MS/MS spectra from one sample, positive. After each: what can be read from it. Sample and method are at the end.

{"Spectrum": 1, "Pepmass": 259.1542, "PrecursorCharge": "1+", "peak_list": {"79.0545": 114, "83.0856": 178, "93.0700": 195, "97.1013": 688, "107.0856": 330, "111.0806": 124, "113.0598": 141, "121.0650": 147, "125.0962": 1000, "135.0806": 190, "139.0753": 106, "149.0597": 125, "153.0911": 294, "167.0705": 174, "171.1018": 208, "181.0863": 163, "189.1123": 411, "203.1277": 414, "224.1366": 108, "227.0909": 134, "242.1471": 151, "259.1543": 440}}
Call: Composition C13H23O5+; not identified further. Estimated probability 1.00. It comes off at 6.5 min.
Annotated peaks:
- 259.1543 C13H23O5+ (precursor)
- 203.1277 C10H19O4+ loss of C3H4O
- 189.1123 C9H17O4+ loss of C4H6O
- 181.0863 C10H13O3+ loss of C3H10O2
- 171.1018 C9H15O3+ loss of C4H8O2
- 153.0911 C9H13O2+ loss of C4H10O3
- 139.0753 C8H11O2+ loss of C5H12O3
- 135.0806 C9H11O+ loss of C4H12O4
- 125.0962 C8H13O+ loss of C5H10O4
- 121.0650 C8H9O+ loss of C5H14O4
- 113.0598 C6H9O2+ loss of C7H14O3
- 111.0806 C7H11O+ loss of C6H12O4
- 107.0856 C8H11+ loss of C5H12O5
- 97.1013 C7H13+ loss of C6H10O5
- 93.0700 C7H9+ loss of C6H14O5
- 83.0856 C6H11+ loss of C7H12O5
- 79.0545 C6H7+ loss of C7H16O5

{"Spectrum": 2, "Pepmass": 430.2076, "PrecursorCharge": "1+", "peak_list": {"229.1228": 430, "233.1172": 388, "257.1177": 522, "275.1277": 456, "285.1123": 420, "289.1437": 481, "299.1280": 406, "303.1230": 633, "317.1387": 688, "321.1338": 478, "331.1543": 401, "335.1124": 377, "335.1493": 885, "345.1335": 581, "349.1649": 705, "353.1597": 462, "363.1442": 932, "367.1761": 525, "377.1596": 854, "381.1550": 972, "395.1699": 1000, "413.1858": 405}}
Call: C20H32NO9+; most likely C20H28O9 as [M+NH4]+. No structure assigned. Estimated probability 0.98. It comes off at 6.5 min.
Annotated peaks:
- 395.1699 C20H27O8+ loss of H2O + NH3
- 381.1550 C19H25O8+ loss of CH7NO
- 377.1596 C20H25O7+ loss of 2 H2O + NH3
- 367.1761 C19H27O7+ loss of CH5NO2
- 363.1442 C19H23O7+ loss of CH9NO2
- 353.1597 C18H25O7+ loss of C2H7NO2
- 349.1649 C19H25O6+ loss of CH7NO3
- 345.1335 C19H21O6+ loss of CH11NO3
- 335.1493 C18H23O6+ loss of C2H9NO3
- 335.1124 C17H19O7+ loss of C3H13NO2
- 331.1543 C19H23O5+ loss of CH9NO4
- 321.1338 C17H21O6+ loss of C3H11NO3
- 317.1387 C18H21O5+ loss of C2H11NO4
- 303.1230 C17H19O5+ loss of C3H13NO4
- 299.1280 C18H19O4+ loss of C2H13NO5
- 289.1437 C17H21O4+ loss of C3H11NO5
- 285.1123 C17H17O4+ loss of C3H15NO5
- 233.1172 C14H17O3+ loss of C6H15NO6
- 229.1228 C15H17O2+

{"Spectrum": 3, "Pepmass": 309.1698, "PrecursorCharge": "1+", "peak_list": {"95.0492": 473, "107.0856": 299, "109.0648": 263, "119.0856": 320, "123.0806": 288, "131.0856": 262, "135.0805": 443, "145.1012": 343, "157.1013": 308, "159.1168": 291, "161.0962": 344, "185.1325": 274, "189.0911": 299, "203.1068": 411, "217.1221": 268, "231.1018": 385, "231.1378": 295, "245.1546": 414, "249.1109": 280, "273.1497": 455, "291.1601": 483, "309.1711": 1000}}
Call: Composition C17H25O5+; not identified further. Estimated probability 1.00. It comes off at 6.5 min.
Annotated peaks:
- 309.1711 C17H25O5+ (precursor)
- 291.1601 C17H23O4+ loss of H2O
- 273.1497 C17H21O3+ loss of 2 H2O
- 245.1546 C16H21O2+ loss of CH2O2 + H2O
- 231.1378 C15H19O2+ loss of C2H6O3
- 231.1018 C14H15O3+ loss of C3H10O2
- 217.1221 C14H17O2+ loss of C3H8O3
- 203.1068 C13H15O2+ loss of C4H10O3
- 189.0911 C12H13O2+ loss of C5H12O3
- 185.1325 C14H17+ loss of C3H8O5
- 161.0962 C11H13O+ loss of C6H12O4
- 159.1168 C12H15+ loss of C5H10O5
- 157.1013 C12H13+ loss of C5H12O5
- 145.1012 C11H13+ loss of C6H12O5
- 135.0805 C9H11O+ loss of C8H14O4
- 131.0856 C10H11+ loss of C7H14O5
- 123.0806 C8H11O+ loss of C9H14O4
- 119.0856 C9H11+ loss of C8H14O5
- 109.0648 C7H9O+
- 107.0856 C8H11+
- 95.0492 C6H7O+

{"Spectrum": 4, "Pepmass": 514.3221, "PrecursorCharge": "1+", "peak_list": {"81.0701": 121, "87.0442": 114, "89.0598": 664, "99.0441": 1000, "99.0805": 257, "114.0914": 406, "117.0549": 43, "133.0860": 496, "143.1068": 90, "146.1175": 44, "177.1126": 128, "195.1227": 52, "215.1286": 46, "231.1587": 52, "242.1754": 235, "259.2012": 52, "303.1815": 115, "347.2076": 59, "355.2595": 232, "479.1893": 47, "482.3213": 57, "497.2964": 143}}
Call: Composition C23H48NO11+; not identified further. Estimated probability 0.99. It comes off at 6.6 min.
Annotated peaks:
- 497.2964 C23H45O11+ loss of NH3
- 242.1754 C13H24NO3+
- 231.1587 C12H23O4+
- 215.1286 C11H19O4+
- 195.1227 C8H19O5+
- 177.1126 C8H17O4+
- 143.1068 C8H15O2+
- 133.0860 C6H13O3+
- 117.0549 C5H9O3+
- 99.0805 C6H11O+
- 99.0441 C5H7O2+
- 89.0598 C4H9O2+
- 87.0442 C4H7O2+
- 81.0701 C6H9+

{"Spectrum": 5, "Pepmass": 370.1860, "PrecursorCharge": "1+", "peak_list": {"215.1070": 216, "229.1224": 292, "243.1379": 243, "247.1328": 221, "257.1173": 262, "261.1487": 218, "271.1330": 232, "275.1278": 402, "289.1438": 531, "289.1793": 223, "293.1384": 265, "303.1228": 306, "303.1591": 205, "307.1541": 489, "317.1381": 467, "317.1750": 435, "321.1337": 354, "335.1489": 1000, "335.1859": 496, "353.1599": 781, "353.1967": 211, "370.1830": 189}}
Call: C18H28NO7+; most likely C18H24O7 as [M+NH4]+. No structure assigned. Estimated probability 0.98. It comes off at 6.6 min.
Annotated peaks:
- 370.1830 C18H28NO7+ (precursor)
- 353.1599 C18H25O7+ loss of NH3
- 335.1489 C18H23O6+ loss of H2O + NH3
- 321.1337 C17H21O6+ loss of CH7NO
- 317.1381 C18H21O5+ loss of 2 H2O + NH3
- 307.1541 C17H23O5+ loss of CH5NO2
- 303.1228 C17H19O5+ loss of CH9NO2
- 293.1384 C16H21O5+ loss of C2H7NO2
- 289.1438 C17H21O4+ loss of CH7NO3
- 275.1278 C16H19O4+ loss of C2H9NO3
- 271.1330 C17H19O3+ loss of CH9NO4
- 261.1487 C16H21O3+ loss of C2H7NO4
- 257.1173 C16H17O3+ loss of C2H11NO4
- 247.1328 C15H19O3+ loss of C3H9NO4
- 243.1379 C16H19O2+ loss of C2H9NO5
- 229.1224 C15H17O2+ loss of C3H11NO5

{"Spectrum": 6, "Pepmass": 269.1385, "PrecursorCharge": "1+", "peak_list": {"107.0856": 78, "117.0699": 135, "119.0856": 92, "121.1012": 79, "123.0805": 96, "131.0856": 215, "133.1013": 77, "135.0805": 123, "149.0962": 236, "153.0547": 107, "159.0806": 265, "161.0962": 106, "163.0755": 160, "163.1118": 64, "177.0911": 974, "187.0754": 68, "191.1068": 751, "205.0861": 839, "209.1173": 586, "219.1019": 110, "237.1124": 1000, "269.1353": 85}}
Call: C14H21O5+; most likely C14H20O5 as [M+H]+. No structure assigned. Estimated probability 0.98. It comes off at 6.5 min.
Annotated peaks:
- 237.1124 C13H17O4+ loss of CH4O
- 219.1019 C13H15O3+ loss of CH6O2
- 209.1173 C12H17O3+ loss of C2H4O2
- 205.0861 C12H13O3+ loss of C2H8O2
- 191.1068 C12H15O2+ loss of C2H6O3
- 187.0754 C12H11O2+ loss of C2H10O3
- 177.0911 C11H13O2+ loss of C3H8O3
- 163.1118 C11H15O+ loss of C3H6O4
- 163.0755 C10H11O2+ loss of C4H10O3
- 161.0962 C11H13O+ loss of C3H8O4
- 159.0806 C11H11O+ loss of C3H10O4
- 153.0547 C8H9O3+ loss of C6H12O2
- 149.0962 C10H13O+ loss of C4H8O4
- 135.0805 C9H11O+ loss of C5H10O4
- 133.1013 C10H13+ loss of C4H8O5
- 131.0856 C10H11+ loss of C4H10O5
- 123.0805 C8H11O+ loss of C6H10O4
- 121.1012 C9H13+ loss of C5H8O5
- 119.0856 C9H11+ loss of C5H10O5
- 117.0699 C9H9+ loss of C5H12O5
- 107.0856 C8H11+ loss of C6H10O5

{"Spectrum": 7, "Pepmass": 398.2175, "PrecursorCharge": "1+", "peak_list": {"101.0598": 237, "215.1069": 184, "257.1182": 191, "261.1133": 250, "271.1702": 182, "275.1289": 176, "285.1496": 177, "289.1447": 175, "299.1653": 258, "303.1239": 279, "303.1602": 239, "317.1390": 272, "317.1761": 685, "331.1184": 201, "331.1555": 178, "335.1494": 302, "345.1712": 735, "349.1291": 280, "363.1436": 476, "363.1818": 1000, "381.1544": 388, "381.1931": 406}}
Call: C20H32NO7+; most likely C20H28O7 as [M+NH4]+. No structure assigned. Estimated probability 0.99. It comes off at 6.6 min.
Annotated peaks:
- 363.1818 C20H27O6+ loss of H2O + NH3
- 345.1712 C20H25O5+ loss of 2 H2O + NH3
- 335.1494 C18H23O6+ loss of C2H9NO
- 331.1555 C19H23O5+ loss of CH9NO2
- 317.1761 C19H25O4+ loss of CH7NO3
- 317.1390 C18H21O5+ loss of C2H11NO2
- 303.1602 C18H23O4+ loss of C2H9NO3
- 303.1239 C17H19O5+ loss of C3H13NO2
- 299.1653 C19H23O3+ loss of CH9NO4
- 289.1447 C17H21O4+ loss of C3H11NO3
- 285.1496 C18H21O3+ loss of C2H11NO4
- 271.1702 C18H23O2+ loss of C2H9NO5
- 215.1069 C14H15O2+ loss of C6H17NO5
- 101.0598 C5H9O2+

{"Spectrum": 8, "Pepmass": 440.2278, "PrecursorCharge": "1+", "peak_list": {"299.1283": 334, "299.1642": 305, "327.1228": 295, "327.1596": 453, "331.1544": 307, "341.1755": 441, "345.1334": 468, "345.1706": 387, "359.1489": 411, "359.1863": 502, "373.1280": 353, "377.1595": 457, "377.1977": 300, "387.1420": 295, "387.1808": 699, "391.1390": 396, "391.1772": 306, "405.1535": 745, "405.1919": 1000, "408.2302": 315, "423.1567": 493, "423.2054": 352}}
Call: C22H34NO8+; most likely C22H30O8 as [M+NH4]+. No structure assigned. Estimated probability 0.97. It comes off at 6.6 min.
Annotated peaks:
- 405.1919 C22H29O7+ loss of H2O + NH3
- 387.1808 C22H27O6+ loss of 2 H2O + NH3
- 377.1977 C21H29O6+ loss of CH5NO2
- 377.1595 C20H25O7+ loss of C2H9NO
- 359.1863 C21H27O5+ loss of CH7NO3
- 359.1489 C20H23O6+ loss of C2H11NO2
- 345.1706 C20H25O5+ loss of C2H9NO3
- 345.1334 C19H21O6+ loss of C3H13NO2
- 341.1755 C21H25O4+ loss of CH9NO4
- 331.1544 C19H23O5+ loss of C3H11NO3
- 327.1596 C20H23O4+ loss of C2H11NO4
- 327.1228 C19H19O5+ loss of C3H15NO3
- 299.1642 C19H23O3+ loss of C3H11NO5

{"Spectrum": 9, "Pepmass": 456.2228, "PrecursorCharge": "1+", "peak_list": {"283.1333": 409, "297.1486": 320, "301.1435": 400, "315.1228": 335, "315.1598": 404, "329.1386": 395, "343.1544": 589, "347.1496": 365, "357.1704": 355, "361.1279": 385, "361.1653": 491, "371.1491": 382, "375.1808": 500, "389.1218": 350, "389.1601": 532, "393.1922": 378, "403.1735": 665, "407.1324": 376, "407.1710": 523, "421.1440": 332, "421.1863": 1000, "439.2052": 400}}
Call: C22H34NO9+; most likely C22H30O9 as [M+NH4]+. No structure assigned. Estimated probability 0.96. It comes off at 6.8 min.
Annotated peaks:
- 421.1863 C22H29O8+ loss of H2O + NH3
- 407.1710 C21H27O8+ loss of CH7NO
- 393.1922 C21H29O7+ loss of CH5NO2
- 389.1601 C21H25O7+ loss of CH9NO2
- 375.1808 C21H27O6+ loss of CH7NO3
- 371.1491 C21H23O6+ loss of CH11NO3
- 361.1653 C20H25O6+ loss of C2H9NO3
- 361.1279 C19H21O7+ loss of C3H13NO2
- 357.1704 C21H25O5+ loss of CH9NO4
- 347.1496 C19H23O6+ loss of C3H11NO3
- 343.1544 C20H23O5+ loss of C2H11NO4
- 329.1386 C19H21O5+ loss of C3H13NO4
- 315.1598 C19H23O4+ loss of C3H11NO5
- 297.1486 C19H21O3+ loss of C3H13NO6

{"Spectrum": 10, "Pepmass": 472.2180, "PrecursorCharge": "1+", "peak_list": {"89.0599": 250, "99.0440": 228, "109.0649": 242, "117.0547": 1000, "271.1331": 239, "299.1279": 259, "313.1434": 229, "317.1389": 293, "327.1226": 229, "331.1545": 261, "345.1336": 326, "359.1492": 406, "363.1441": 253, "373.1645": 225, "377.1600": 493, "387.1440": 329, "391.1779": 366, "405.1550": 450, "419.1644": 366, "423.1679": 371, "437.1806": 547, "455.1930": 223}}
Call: C22H34NO10+; most likely C22H30O10 as [M+NH4]+. No structure assigned. Estimated probability 0.95. It comes off at 6.6 min.
Annotated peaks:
- 455.1930 C22H31O10+ loss of NH3
- 437.1806 C22H29O9+ loss of H2O + NH3
- 405.1550 C21H25O8+ loss of CH9NO2
- 387.1440 C21H23O7+ loss of CH11NO3
- 377.1600 C20H25O7+ loss of C2H9NO3
- 373.1645 C21H25O6+ loss of CH9NO4
- 363.1441 C19H23O7+ loss of C3H11NO3
- 359.1492 C20H23O6+ loss of C2H11NO4
- 345.1336 C19H21O6+ loss of C3H13NO4
- 331.1545 C19H23O5+ loss of C3H11NO5
- 327.1226 C19H19O5+ loss of C3H15NO5
- 313.1434 C19H21O4+ loss of C3H13NO6
- 117.0547 C5H9O3+
- 109.0649 C7H9O+
- 99.0440 C5H7O2+
- 89.0599 C4H9O2+

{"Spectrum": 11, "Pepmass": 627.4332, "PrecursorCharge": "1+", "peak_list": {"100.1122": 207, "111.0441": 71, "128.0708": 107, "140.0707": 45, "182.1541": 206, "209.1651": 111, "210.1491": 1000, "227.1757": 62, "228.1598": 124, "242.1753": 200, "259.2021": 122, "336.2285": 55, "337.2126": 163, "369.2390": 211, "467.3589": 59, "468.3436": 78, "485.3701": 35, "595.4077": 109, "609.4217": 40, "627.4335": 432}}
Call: C32H59N4O8+; most likely C32H58N4O8 as [M+H]+. No structure assigned. Estimated probability 0.99. It comes off at 6.7 min.
Annotated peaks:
- 627.4335 C32H59N4O8+ (precursor)
- 595.4077 C31H55N4O7+ loss of CH4O
- 468.3436 C25H46N3O5+ loss of C7H13NO3
- 369.2390 C19H33N2O5+
- 337.2126 C18H29N2O4+
- 336.2285 C18H30N3O3+
- 259.2021 C13H27N2O3+
- 242.1753 C13H24NO3+
- 228.1598 C12H22NO3+
- 227.1757 C12H23N2O2+
- 210.1491 C12H20NO2+
- 209.1651 C12H21N2O+
- 182.1541 C11H20NO+
- 140.0707 C7H10NO2+
- 128.0708 C6H10NO2+
- 111.0441 C6H7O2+
- 100.1122 C6H14N+

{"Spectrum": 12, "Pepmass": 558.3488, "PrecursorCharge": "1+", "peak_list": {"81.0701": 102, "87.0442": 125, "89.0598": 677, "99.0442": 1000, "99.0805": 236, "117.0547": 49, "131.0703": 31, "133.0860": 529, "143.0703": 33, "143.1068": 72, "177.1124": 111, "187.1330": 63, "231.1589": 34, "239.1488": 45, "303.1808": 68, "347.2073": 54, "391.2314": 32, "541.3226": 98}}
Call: C25H52NO12+; most likely C25H48O12 as [M+NH4]+. No structure assigned. Estimated probability 0.98. It comes off at 6.7 min.
Annotated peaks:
- 541.3226 C25H49O12+ loss of NH3
- 303.1808 C15H27O6+
- 239.1488 C10H23O6+
- 187.1330 C10H19O3+
- 177.1124 C8H17O4+
- 143.1068 C8H15O2+
- 133.0860 C6H13O3+
- 117.0547 C5H9O3+
- 99.0805 C6H11O+
- 99.0442 C5H7O2+
- 89.0598 C4H9O2+
- 87.0442 C4H7O2+
- 81.0701 C6H9+

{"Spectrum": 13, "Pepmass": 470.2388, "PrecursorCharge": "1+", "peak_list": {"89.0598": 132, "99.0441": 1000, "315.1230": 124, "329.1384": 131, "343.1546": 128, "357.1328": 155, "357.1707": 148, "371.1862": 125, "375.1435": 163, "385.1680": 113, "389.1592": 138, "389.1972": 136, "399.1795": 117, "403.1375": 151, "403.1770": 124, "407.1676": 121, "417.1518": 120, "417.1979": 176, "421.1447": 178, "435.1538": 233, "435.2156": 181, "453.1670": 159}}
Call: C23H36NO9+; most likely C23H32O9 as [M+NH4]+. No structure assigned. Estimated probability 0.91. It comes off at 6.6 min.
Annotated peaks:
- 403.1770 C22H27O7+ loss of CH9NO2
- 399.1795 C23H27O6+ loss of H9NO3
- 389.1972 C22H29O6+ loss of CH7NO3
- 389.1592 C21H25O7+ loss of C2H11NO2
- 375.1435 C20H23O7+ loss of C3H13NO2
- 371.1862 C22H27O5+ loss of CH9NO4
- 357.1707 C21H25O5+ loss of C2H11NO4
- 357.1328 C20H21O6+ loss of C3H15NO3
- 343.1546 C20H23O5+ loss of C3H13NO4
- 99.0441 C5H7O2+
- 89.0598 C4H9O2+

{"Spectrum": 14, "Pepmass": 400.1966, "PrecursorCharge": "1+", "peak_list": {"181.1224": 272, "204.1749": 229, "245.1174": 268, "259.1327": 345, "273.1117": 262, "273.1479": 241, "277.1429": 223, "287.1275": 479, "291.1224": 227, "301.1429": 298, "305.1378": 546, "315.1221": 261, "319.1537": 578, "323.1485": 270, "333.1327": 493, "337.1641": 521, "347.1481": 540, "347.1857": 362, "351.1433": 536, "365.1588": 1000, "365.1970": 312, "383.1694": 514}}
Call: Composition C19H30NO8+; not identified further. Estimated probability 1.00. It comes off at 6.6 min.
Annotated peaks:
- 383.1694 C19H27O8+ loss of NH3
- 365.1588 C19H25O7+ loss of H2O + NH3
- 351.1433 C18H23O7+ loss of CH7NO
- 347.1481 C19H23O6+ loss of 2 H2O + NH3
- 337.1641 C18H25O6+ loss of CH5NO2
- 333.1327 C18H21O6+ loss of CH9NO2
- 323.1485 C17H23O6+ loss of C2H7NO2
- 319.1537 C18H23O5+ loss of CH7NO3
- 315.1221 C18H19O5+ loss of CH11NO3
- 305.1378 C17H21O5+ loss of C2H9NO3
- 301.1429 C18H21O4+ loss of CH9NO4
- 291.1224 C16H19O5+ loss of C3H11NO3
- 287.1275 C17H19O4+ loss of C2H11NO4
- 277.1429 C16H21O4+ loss of C3H9NO4
- 273.1479 C17H21O3+ loss of C2H9NO5
- 273.1117 C16H17O4+ loss of C3H13NO4
- 259.1327 C16H19O3+ loss of C3H11NO5
- 204.1749 C14H22N+ loss of C5H8O8
- 181.1224 C11H17O2+

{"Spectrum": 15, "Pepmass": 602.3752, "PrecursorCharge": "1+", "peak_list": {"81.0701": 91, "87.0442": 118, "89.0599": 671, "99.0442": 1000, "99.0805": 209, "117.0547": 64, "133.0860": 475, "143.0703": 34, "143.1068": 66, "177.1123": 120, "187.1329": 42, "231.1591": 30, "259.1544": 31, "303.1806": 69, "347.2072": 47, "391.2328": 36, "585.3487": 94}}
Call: C27H56NO13+; most likely C27H52O13 as [M+NH4]+. No structure assigned. Estimated probability 1.00. It comes off at 6.7 min.
Annotated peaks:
- 585.3487 C27H53O13+ loss of NH3
- 303.1806 C15H27O6+
- 187.1329 C10H19O3+
- 177.1123 C8H17O4+
- 143.1068 C8H15O2+
- 133.0860 C6H13O3+
- 117.0547 C5H9O3+
- 99.0805 C6H11O+
- 99.0442 C5H7O2+
- 89.0599 C4H9O2+
- 87.0442 C4H7O2+
- 81.0701 C6H9+

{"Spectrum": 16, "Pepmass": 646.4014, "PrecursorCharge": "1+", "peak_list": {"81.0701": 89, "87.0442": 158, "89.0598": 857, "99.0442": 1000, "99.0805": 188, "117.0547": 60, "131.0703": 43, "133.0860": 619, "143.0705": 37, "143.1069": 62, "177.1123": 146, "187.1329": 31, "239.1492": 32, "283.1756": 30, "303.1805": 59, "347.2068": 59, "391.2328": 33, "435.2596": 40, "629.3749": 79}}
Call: C29H60NO14+; most likely C29H56O14 as [M+NH4]+. No structure assigned. Estimated probability 0.99. It comes off at 6.8 min.
Possible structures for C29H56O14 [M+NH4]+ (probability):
- C#CCOCCOCCOCCOCCOCCOCCOCCOCCOCCOCCOCCOCCOCCO (21%)
- not listed (79%)
Annotated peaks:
- 629.3749 C29H57O14+ loss of NH3
- 347.2068 C17H31O7+
- 303.1805 C15H27O6+
- 177.1123 C8H17O4+
- 143.1069 C8H15O2+
- 133.0860 C6H13O3+
- 131.0703 C6H11O3+
- 117.0547 C5H9O3+
- 99.0805 C6H11O+
- 99.0442 C5H7O2+
- 89.0598 C4H9O2+
- 87.0442 C4H7O2+
- 81.0701 C6H9+

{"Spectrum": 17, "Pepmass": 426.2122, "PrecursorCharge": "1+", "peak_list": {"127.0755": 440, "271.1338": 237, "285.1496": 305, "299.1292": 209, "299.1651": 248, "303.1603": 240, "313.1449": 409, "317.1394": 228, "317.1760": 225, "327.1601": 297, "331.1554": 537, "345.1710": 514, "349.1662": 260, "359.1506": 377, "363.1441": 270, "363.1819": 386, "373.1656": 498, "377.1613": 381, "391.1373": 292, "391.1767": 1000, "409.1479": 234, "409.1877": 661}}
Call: C21H32NO8+; most likely C21H28O8 as [M+NH4]+. No structure assigned. Estimated probability 0.96. It comes off at 6.7 min.
Annotated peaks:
- 409.1877 C21H29O8+ loss of NH3
- 391.1767 C21H27O7+ loss of H2O + NH3
- 377.1613 C20H25O7+ loss of CH7NO
- 373.1656 C21H25O6+ loss of 2 H2O + NH3
- 363.1819 C20H27O6+ loss of CH5NO2
- 363.1441 C19H23O7+ loss of C2H9NO
- 359.1506 C20H23O6+ loss of CH9NO2
- 349.1662 C19H25O6+ loss of C2H7NO2
- 345.1710 C20H25O5+ loss of CH7NO3
- 331.1554 C19H23O5+ loss of C2H9NO3
- 327.1601 C20H23O4+ loss of CH9NO4
- 317.1760 C19H25O4+ loss of C2H7NO4
- 317.1394 C18H21O5+ loss of C3H11NO3
- 313.1449 C19H21O4+ loss of C2H11NO4
- 303.1603 C18H23O4+ loss of C3H9NO4
- 299.1651 C19H23O3+ loss of C2H9NO5
- 299.1292 C18H19O4+ loss of C3H13NO4
- 285.1496 C18H21O3+ loss of C3H11NO5
- 127.0755 C7H11O2+

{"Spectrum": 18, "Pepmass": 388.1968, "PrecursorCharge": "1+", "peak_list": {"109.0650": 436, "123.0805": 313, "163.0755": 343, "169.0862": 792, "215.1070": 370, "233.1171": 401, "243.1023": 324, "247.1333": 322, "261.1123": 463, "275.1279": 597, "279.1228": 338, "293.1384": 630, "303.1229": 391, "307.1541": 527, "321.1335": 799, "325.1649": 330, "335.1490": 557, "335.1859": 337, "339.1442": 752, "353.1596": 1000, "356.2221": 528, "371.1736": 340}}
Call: C18H30NO8+; most likely C18H26O8 as [M+NH4]+. No structure assigned. Estimated probability 0.93. It comes off at 6.6 min.
Annotated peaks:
- 353.1596 C18H25O7+ loss of H2O + NH3
- 339.1442 C17H23O7+ loss of CH7NO
- 335.1490 C18H23O6+ loss of 2 H2O + NH3
- 325.1649 C17H25O6+ loss of CH5NO2
- 321.1335 C17H21O6+ loss of CH9NO2
- 307.1541 C17H23O5+ loss of CH7NO3
- 303.1229 C17H19O5+ loss of CH11NO3
- 293.1384 C16H21O5+ loss of C2H9NO3
- 279.1228 C15H19O5+ loss of C3H11NO3
- 275.1279 C16H19O4+ loss of C2H11NO4
- 261.1123 C15H17O4+ loss of C3H13NO4
- 247.1333 C15H19O3+ loss of C3H11NO5
- 243.1023 C15H15O3+ loss of C3H15NO5
- 169.0862 C9H13O3+
- 163.0755 C10H11O2+
- 123.0805 C8H11O+
- 109.0650 C7H9O+

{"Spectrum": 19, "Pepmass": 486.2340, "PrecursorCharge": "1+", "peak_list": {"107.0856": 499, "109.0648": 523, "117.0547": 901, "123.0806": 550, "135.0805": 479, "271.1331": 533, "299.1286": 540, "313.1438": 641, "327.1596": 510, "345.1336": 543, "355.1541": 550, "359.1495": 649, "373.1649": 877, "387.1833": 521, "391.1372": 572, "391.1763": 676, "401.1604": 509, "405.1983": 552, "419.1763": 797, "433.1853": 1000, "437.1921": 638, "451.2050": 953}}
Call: Composition C23H36NO10+; not identified further. Estimated probability 0.99. It comes off at 6.7 min.
Annotated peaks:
- 433.1853 C23H29O8+ loss of 2 H2O + NH3
- 405.1983 C18H31NO9+•
- 401.1604 C22H25O7+ loss of CH11NO3
- 391.1763 C21H27O7+ loss of C2H9NO3
- 373.1649 C21H25O6+ loss of C2H11NO4
- 359.1495 C20H23O6+ loss of C3H13NO4
- 355.1541 C21H23O5+ loss of C2H13NO5
- 327.1596 C20H23O4+ loss of C3H13NO6
- 135.0805 C9H11O+
- 123.0806 C8H11O+
- 117.0547 C5H9O3+
- 109.0648 C7H9O+
- 107.0856 C8H11+

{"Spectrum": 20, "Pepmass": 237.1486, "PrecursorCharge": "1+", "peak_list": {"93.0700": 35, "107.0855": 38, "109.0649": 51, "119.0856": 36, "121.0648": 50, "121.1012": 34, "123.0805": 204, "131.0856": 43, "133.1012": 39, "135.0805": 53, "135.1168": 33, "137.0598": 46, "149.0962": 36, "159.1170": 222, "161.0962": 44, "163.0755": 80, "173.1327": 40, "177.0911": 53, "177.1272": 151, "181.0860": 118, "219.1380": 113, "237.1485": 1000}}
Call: C14H21O3+; most likely C14H20O3 as [M+H]+. No structure assigned. Estimated probability 0.90. It comes off at 6.7 min.
Annotated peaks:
- 237.1485 C14H21O3+ (precursor)
- 219.1380 C14H19O2+ loss of H2O
- 181.0860 C10H13O3+ loss of C4H8
- 177.1272 C12H17O+ loss of C2H4O2
- 177.0911 C11H13O2+ loss of C3H8O
- 173.1327 C13H17+ loss of CH2O2 + H2O
- 163.0755 C10H11O2+ loss of C4H10O
- 161.0962 C11H13O+ loss of C3H8O2
- 159.1170 C12H15+ loss of C2H6O3
- 149.0962 C10H13O+ loss of C4H8O2
- 137.0598 C8H9O2+ loss of C6H12O
- 135.1168 C10H15+ loss of C4H6O3
- 135.0805 C9H11O+ loss of C5H10O2
- 133.1012 C10H13+ loss of C4H8O3
- 131.0856 C10H11+ loss of C4H10O3
- 123.0805 C8H11O+ loss of C6H10O2
- 121.1012 C9H13+ loss of C5H8O3
- 121.0648 C8H9O+ loss of C6H12O2
- 119.0856 C9H11+ loss of C5H10O3
- 109.0649 C7H9O+ loss of C7H12O2
- 107.0855 C8H11+ loss of C6H10O3
- 93.0700 C7H9+ loss of C7H12O3

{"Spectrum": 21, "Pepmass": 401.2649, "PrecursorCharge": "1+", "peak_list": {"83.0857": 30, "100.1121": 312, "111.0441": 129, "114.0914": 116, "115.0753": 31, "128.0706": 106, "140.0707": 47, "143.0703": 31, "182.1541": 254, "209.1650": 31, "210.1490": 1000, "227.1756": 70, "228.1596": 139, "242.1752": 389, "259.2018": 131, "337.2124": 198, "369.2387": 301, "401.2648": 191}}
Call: C20H37N2O6+; most likely C20H36N2O6 as [M+H]+. No structure assigned. Estimated probability 1.00. It comes off at 6.4 min.
Possible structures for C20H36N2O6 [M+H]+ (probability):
- COC(=O)CCCCC(=O)NCCCCCCNC(=O)CCCCC(=O)OC (24%)
- O=C(O)CCCCCC(=O)NCCCCCCNC(=O)CCCCCC(=O)O (3%)
- not listed (73%)
Annotated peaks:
- 401.2648 C20H37N2O6+ (precursor)
- 369.2387 C19H33N2O5+ loss of CH4O
- 337.2124 C18H29N2O4+ loss of C2H8O2
- 259.2018 C13H27N2O3+ loss of C7H10O3
- 242.1752 C13H24NO3+ loss of C7H13NO3
- 228.1596 C12H22NO3+ loss of C8H15NO3
- 227.1756 C12H23N2O2+ loss of C8H14O4
- 210.1490 C12H20NO2+ loss of C8H17NO4
- 182.1541 C11H20NO+
- 140.0707 C7H10NO2+
- 128.0706 C6H10NO2+
- 114.0914 C6H12NO+
- 111.0441 C6H7O2+
- 100.1121 C6H14N+

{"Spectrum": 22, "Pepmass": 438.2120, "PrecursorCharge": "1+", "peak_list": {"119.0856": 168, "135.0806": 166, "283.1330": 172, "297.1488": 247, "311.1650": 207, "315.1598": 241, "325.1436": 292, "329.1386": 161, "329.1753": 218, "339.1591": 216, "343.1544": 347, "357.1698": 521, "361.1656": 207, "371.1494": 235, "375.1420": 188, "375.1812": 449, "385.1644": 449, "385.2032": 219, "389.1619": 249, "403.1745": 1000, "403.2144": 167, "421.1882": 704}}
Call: C22H32NO8+; most likely C22H28O8 as [M+NH4]+. No structure assigned. Estimated probability 0.94. It comes off at 6.7 min.
Annotated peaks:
- 403.1745 C22H27O7+ loss of H2O + NH3
- 385.1644 C22H25O6+ loss of 2 H2O + NH3
- 375.1812 C21H27O6+ loss of CH5NO2
- 371.1494 C21H23O6+ loss of CH9NO2
- 361.1656 C20H25O6+ loss of C2H7NO2
- 357.1698 C21H25O5+ loss of CH7NO3
- 343.1544 C20H23O5+ loss of C2H9NO3
- 339.1591 C21H23O4+ loss of CH9NO4
- 329.1753 C20H25O4+ loss of C2H7NO4
- 329.1386 C19H21O5+ loss of C3H11NO3
- 325.1436 C20H21O4+ loss of C2H11NO4
- 315.1598 C19H23O4+ loss of C3H9NO4
- 311.1650 C20H23O3+ loss of C2H9NO5
- 297.1488 C19H21O3+ loss of C3H11NO5
- 135.0806 C9H11O+
- 119.0856 C9H11+

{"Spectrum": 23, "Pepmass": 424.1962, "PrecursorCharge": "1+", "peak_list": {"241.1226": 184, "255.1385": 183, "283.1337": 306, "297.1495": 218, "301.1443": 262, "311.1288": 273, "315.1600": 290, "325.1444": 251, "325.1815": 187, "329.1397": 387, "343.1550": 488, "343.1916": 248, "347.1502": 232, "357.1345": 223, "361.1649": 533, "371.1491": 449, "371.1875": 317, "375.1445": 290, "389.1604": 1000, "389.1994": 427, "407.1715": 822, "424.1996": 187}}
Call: C21H30NO8+; most likely C21H26O8 as [M+NH4]+. No structure assigned. Estimated probability 0.95. It comes off at 6.4 min.
Annotated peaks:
- 424.1996 C21H30NO8+ (precursor)
- 407.1715 C21H27O8+ loss of NH3
- 389.1604 C21H25O7+ loss of H2O + NH3
- 375.1445 C20H23O7+ loss of CH7NO
- 371.1491 C21H23O6+ loss of 2 H2O + NH3
- 361.1649 C20H25O6+ loss of CH5NO2
- 357.1345 C20H21O6+ loss of CH9NO2
- 347.1502 C19H23O6+ loss of C2H7NO2
- 343.1550 C20H23O5+ loss of CH7NO3
- 329.1397 C19H21O5+ loss of C2H9NO3
- 325.1444 C20H21O4+ loss of CH9NO4
- 315.1600 C19H23O4+ loss of C2H7NO4
- 311.1288 C19H19O4+ loss of C2H11NO4
- 301.1443 C18H21O4+ loss of C3H9NO4
- 297.1495 C19H21O3+ loss of C2H9NO5
- 283.1337 C18H19O3+ loss of C3H11NO5
- 255.1385 C17H19O2+ loss of C4H11NO6
- 241.1226 C16H17O2+ loss of C5H13NO6

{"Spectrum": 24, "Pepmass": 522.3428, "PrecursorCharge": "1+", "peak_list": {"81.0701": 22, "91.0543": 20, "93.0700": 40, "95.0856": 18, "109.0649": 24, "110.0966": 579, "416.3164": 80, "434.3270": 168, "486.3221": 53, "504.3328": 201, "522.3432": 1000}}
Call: Composition C29H48NO7+; not identified further. Estimated probability 0.99. It comes off at 6.8 min.
Annotated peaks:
- 522.3432 C29H48NO7+ (precursor)
- 504.3328 C29H46NO6+ loss of H2O
- 486.3221 C29H44NO5+ loss of 2 H2O
- 434.3270 C26H44NO4+ loss of C3H4O3
- 416.3164 C26H42NO3+ loss of C3H6O4
- 110.0966 C7H12N+
- 109.0649 C7H9O+
- 93.0700 C7H9+

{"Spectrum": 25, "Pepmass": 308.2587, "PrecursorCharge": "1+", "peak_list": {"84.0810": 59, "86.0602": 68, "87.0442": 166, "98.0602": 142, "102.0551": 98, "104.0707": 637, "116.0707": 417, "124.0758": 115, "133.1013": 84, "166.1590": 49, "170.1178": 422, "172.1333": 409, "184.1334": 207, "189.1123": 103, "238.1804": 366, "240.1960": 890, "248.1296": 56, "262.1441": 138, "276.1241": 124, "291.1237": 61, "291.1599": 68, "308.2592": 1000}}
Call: Composition C19H34NO2+; not identified further. Estimated probability 1.00. It comes off at 6.8 min.
Annotated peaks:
- 308.2592 C19H34NO2+ (precursor)
- 240.1960 C14H26NO2+ loss of C5H8
- 238.1804 C14H24NO2+ loss of C5H10
- 184.1334 C10H18NO2+ loss of C9H16
- 172.1333 C9H18NO2+ loss of C10H16
- 170.1178 C9H16NO2+ loss of C10H18
- 166.1590 C11H20N+ loss of C8H14O2
- 133.1013 C10H13+ loss of C9H21NO2
- 124.0758 C7H10NO+ loss of C12H24O
- 116.0707 C5H10NO2+ loss of C14H24
- 104.0707 C4H10NO2+
- 102.0551 C4H8NO2+
- 98.0602 C5H8NO+
- 87.0442 C4H7O2+
- 86.0602 C4H8NO+
- 84.0810 C5H10N+

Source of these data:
Source given for the study: environmental samples
Mass spectrometer: Q Exactive
Study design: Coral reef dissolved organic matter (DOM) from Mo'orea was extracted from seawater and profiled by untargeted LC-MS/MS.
Method: Q Exactive LC-MS/MS, PPL extract
Setting: coral reef, Mo'orea
Material: seawater DOM (PPL extract)
Title: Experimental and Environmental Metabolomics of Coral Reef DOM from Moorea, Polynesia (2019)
